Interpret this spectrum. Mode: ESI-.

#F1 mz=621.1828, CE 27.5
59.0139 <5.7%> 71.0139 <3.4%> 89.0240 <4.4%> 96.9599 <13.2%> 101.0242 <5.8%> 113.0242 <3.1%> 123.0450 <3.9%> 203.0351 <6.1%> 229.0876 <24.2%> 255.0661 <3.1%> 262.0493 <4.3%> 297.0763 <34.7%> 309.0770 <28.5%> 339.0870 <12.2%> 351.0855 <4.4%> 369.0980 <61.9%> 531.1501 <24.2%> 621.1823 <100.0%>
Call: Likely formula C29H34O15 ([M-H]-, ion C29H33O15-). Confidence 0.96.
Assigned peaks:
- 621.1823 C29H33O15- precursor
- 531.1501 C26H27O12- (loss of C3H6O3)
- 369.0980 C20H17O7-
- 339.0870 C19H15O6-
- 309.0770 C18H13O5-
- 297.0763 C17H13O5-
- 255.0661 C15H11O4-
- 229.0876 C14H13O3-
- 203.0351 C11H7O4-
- 123.0450 C7H7O2-
- 113.0242 C5H5O3-
- 101.0242 C4H5O3-
- 89.0240 C3H5O3-
- 71.0139 C3H3O2-
- 59.0139 C2H3O2-

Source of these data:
Source given for the study: Selaginella moellendorffii
Acquired on: Q Exactive
Title: Reference metabolome of Selaginella moellendorffii, several tissues, redundant spectra removed
